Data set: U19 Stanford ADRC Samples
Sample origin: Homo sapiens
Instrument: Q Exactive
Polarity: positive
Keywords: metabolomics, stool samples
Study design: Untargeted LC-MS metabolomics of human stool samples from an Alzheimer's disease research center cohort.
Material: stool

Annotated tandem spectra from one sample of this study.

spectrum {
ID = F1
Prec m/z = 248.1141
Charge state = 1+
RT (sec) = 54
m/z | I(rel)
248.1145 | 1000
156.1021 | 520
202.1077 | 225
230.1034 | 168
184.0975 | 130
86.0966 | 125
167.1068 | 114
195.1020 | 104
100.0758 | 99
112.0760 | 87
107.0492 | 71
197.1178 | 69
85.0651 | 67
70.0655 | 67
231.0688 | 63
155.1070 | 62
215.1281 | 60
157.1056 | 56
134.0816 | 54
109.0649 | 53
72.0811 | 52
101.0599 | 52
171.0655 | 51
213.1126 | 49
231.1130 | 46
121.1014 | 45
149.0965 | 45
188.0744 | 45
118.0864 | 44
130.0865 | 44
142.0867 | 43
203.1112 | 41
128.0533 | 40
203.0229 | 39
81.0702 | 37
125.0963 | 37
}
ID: Composition C10H18NO6+; not identified further. Another ion of the same compound would help confirm this.

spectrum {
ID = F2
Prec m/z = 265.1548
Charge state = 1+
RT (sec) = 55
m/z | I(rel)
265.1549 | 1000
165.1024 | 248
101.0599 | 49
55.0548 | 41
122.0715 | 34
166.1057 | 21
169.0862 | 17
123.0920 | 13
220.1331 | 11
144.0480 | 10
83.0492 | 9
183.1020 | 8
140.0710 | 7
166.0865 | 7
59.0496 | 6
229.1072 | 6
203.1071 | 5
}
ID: Peaks explained: 169.0862 C9H13O3+, 165.1024 C9H13N2O+, 101.0599 C5H9O2+, 55.0548 C4H7+. Composition C14H21N2O3+; not identified further.

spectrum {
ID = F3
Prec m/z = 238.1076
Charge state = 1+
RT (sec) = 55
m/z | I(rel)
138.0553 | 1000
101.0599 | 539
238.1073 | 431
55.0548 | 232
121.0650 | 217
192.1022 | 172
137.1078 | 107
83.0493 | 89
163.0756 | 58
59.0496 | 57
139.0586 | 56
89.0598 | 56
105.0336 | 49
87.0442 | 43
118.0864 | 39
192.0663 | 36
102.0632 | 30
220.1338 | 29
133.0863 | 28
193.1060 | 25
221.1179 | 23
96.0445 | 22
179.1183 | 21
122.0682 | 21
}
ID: Composition C12H16NO4+; not identified further.

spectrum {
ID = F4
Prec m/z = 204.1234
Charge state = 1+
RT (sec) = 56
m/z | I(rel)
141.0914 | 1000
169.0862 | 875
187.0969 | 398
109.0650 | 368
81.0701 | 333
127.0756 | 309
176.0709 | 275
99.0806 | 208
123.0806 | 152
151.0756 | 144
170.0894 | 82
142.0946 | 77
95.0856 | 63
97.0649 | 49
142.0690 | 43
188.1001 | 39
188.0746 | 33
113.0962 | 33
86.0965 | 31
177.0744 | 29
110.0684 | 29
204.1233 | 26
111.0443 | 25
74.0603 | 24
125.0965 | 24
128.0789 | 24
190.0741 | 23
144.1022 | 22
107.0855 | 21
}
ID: Main product ions: 169.0862 C9H13O3+, 141.0914 C8H13O2+. C9H18NO4+; most likely C9H14O4 as [M+NH4]+. No structure assigned.

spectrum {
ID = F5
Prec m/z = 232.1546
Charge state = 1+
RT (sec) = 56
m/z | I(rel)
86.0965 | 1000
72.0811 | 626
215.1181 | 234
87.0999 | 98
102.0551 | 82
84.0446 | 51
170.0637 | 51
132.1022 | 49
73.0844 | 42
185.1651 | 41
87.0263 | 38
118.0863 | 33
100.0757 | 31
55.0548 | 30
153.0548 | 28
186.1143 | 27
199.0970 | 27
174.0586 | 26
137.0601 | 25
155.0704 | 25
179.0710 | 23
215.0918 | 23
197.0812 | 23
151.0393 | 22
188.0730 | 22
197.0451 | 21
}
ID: Composition C11H22NO4+; not identified further. Class: Carboxylic acids and derivatives.

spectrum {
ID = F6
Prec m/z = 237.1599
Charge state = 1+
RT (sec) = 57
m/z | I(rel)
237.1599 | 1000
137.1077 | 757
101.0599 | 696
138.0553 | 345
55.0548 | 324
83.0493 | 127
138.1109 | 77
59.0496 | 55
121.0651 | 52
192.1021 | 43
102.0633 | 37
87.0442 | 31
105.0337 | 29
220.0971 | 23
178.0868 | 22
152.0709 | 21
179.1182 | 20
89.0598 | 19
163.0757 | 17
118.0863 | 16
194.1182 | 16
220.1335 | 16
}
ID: Composition C13H21N2O2+; not identified further.

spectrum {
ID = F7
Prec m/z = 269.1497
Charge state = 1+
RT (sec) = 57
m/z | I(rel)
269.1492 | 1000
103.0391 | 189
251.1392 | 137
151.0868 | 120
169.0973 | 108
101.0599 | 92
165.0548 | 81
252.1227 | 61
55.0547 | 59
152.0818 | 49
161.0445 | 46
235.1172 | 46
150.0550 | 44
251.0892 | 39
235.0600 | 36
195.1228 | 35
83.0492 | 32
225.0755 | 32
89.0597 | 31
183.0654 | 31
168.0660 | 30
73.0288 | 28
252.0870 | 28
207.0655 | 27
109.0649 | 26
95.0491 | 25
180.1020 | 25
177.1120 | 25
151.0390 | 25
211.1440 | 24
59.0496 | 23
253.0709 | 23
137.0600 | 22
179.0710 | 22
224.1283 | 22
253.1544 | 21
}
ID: C13H21N2O4+; most likely C13H20N2O4 as [M+H]+. No structure assigned.

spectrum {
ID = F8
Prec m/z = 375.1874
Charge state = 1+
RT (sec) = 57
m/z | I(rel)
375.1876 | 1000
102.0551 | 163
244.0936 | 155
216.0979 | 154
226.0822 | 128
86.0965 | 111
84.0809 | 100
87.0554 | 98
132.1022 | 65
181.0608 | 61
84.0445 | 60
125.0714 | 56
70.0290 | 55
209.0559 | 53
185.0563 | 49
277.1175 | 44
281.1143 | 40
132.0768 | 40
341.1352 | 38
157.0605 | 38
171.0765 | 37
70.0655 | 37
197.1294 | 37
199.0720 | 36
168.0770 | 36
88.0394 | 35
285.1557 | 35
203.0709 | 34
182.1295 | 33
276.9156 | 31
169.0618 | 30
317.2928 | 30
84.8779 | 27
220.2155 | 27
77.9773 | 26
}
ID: C15H27N4O7+; most likely C15H26N4O7 as [M+H]+. No structure assigned.
Candidates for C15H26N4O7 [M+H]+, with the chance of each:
Asn-Glu-Ile, CCC(C)C(NC(=O)C(CCC(=O)O)NC(=O)C(N)CC(N)=O)C(=O)O: 7%
Asn-Glu-Leu, CC(C)CC(NC(=O)C(CCC(=O)O)NC(=O)C(N)CC(N)=O)C(=O)O: 6%
other: 87%

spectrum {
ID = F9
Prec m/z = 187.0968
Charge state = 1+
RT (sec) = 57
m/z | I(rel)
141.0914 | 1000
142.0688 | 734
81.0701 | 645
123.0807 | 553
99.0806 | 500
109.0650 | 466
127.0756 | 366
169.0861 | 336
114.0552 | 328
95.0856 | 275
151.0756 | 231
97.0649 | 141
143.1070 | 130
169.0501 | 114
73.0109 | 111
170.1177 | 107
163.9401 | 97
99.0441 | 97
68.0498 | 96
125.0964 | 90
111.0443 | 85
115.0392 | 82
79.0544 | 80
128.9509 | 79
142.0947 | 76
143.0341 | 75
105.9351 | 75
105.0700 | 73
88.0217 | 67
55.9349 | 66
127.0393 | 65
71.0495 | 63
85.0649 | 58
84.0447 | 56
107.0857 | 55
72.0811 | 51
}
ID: Main product ions: 141.0914 C8H13O2+, 127.0756 C7H11O2+, 123.0807 C8H11O+, 109.0650 C7H9O+, 99.0806 C6H11O+, 81.0701 C6H9+. C9H15O4+; most likely C9H14O4 as [M+H]+. No structure assigned.

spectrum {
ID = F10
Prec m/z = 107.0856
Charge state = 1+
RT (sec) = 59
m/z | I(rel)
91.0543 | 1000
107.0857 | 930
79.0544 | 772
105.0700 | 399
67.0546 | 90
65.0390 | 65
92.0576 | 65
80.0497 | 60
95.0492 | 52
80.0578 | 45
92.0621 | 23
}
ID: Composition C8H11+; not identified further.

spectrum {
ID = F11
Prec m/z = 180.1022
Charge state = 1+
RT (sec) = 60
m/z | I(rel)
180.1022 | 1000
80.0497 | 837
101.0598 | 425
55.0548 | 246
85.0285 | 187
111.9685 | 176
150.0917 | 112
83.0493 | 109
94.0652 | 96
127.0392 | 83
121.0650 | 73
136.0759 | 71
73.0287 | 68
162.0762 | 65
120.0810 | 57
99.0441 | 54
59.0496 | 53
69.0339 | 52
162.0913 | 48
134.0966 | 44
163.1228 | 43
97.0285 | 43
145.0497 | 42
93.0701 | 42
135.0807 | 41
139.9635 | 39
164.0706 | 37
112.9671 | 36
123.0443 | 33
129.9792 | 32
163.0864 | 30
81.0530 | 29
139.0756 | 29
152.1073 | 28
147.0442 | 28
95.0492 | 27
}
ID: Peaks explained: 101.0598 C5H9O2+, 85.0285 C4H5O2+, 80.0497 C5H6N+, 55.0548 C4H7+. Composition C10H14NO2+; not identified further.

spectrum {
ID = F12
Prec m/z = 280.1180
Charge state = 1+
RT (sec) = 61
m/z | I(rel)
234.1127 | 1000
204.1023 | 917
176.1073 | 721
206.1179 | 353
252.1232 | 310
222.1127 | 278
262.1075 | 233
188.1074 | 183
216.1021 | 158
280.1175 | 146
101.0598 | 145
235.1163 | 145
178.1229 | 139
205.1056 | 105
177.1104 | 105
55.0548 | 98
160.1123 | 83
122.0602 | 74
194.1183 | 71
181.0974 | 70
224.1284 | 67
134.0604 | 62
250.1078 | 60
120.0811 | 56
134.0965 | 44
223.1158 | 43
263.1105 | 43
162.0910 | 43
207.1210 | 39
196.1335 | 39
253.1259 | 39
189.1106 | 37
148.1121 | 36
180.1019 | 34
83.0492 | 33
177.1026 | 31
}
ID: Ion formula probably C14H18NO5+.

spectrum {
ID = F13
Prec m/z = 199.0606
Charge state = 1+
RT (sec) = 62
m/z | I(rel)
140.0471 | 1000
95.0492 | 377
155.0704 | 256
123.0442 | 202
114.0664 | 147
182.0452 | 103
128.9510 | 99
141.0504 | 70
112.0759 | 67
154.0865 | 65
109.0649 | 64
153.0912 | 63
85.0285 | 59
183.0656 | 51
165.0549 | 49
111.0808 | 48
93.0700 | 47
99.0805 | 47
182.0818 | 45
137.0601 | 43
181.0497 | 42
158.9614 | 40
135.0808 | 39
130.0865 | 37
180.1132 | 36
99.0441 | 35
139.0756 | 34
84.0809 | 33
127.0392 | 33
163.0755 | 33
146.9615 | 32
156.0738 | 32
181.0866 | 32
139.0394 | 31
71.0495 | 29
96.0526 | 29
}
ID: Level 3: C9H10O5 | [M+H]+ | Syringic acid or isomer | COc1cc(C(=O)O)cc(OC)c1O

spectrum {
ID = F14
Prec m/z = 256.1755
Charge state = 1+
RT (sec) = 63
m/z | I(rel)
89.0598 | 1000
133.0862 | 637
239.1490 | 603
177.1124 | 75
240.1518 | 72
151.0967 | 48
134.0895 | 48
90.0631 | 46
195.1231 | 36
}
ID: Best structure, with high confidence: pentaethylene glycol, OCCOCCOCCOCCOCCO (C10H22O6, [M+NH4]+).
Candidates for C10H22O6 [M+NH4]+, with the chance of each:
pentaethylene glycol, OCCOCCOCCOCCOCCO: 91%
other: 9%

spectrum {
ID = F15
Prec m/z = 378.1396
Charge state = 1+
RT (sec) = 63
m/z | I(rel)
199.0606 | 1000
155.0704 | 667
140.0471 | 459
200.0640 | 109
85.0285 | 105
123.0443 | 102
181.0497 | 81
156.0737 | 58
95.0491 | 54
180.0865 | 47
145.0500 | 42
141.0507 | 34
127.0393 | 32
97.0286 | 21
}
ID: Fragment formulas: 199.0606 C9H11O5+, 155.0704 C8H11O3+, 123.0443 C7H7O2+, 85.0285 C4H5O2+. Glucosyringic acid, COc1cc(C(=O)O)cc(OC)c1OC1OC(CO)C(O)C(O)C1O or a close isomer (C15H20O10, [M+NH4]+).
Candidates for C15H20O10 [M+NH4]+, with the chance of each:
Glucosyringic acid, COc1cc(C(=O)O)cc(OC)c1OC1OC(CO)C(O)C(O)C1O: 40%
Benzoic acid + 1O, 2MeO, O-Hex, COc1cc(C(=O)OC2OC(CO)C(O)C(O)C2O)cc(OC)c1O: 12%
other: 48%

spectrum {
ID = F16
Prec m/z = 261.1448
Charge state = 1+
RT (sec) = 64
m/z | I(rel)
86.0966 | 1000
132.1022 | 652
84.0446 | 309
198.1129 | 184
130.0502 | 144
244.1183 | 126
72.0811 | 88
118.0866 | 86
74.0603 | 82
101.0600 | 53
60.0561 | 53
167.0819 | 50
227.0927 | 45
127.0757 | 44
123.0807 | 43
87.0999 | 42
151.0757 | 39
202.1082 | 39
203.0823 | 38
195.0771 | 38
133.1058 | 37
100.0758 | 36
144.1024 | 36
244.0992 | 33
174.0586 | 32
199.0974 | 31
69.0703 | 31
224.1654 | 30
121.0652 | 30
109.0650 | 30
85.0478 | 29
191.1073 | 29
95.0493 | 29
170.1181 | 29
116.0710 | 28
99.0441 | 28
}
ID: Fragments: 132.1022 C6H14NO2+, 86.0966 C5H12N+, 84.0446 C4H6NO+. Level 3: C11H20N2O5 | [M+H]+ | gamma-Glutamylleucine or isomer | CC(C)CC(N=C(O)CCC(N)C(=O)O)C(=O)O

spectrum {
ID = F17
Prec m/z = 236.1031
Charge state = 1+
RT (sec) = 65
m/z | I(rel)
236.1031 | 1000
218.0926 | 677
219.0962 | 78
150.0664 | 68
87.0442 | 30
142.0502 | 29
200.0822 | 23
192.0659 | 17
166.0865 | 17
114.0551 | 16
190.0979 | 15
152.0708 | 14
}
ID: C11H14N3O3+; most likely C11H13N3O3 as [M+H]+. No structure assigned.
Candidates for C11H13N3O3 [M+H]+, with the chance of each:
4-[(2-oxo-1,3-dihydrobenzimidazol-5-yl)amino]butanoic acid, O=C(O)CCCNc1ccc2[nH]c(=O)[nH]c2c1: 49%
other: 51%

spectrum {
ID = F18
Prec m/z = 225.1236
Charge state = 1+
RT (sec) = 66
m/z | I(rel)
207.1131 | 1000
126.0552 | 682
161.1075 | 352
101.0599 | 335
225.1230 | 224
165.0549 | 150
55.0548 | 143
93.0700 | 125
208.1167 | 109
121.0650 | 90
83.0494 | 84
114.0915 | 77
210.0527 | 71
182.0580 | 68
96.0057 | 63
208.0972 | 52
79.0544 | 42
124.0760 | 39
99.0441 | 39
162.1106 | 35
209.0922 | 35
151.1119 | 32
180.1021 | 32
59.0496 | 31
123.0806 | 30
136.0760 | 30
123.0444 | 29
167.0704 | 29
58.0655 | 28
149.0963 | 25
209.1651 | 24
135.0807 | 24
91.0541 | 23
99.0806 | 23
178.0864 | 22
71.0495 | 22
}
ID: Assigned ions: 207.1131 C11H15N2O2+, 126.0552 C6H8NO2+. C11H17N2O3+; most likely C11H16N2O3 as [M+H]+. No structure assigned.
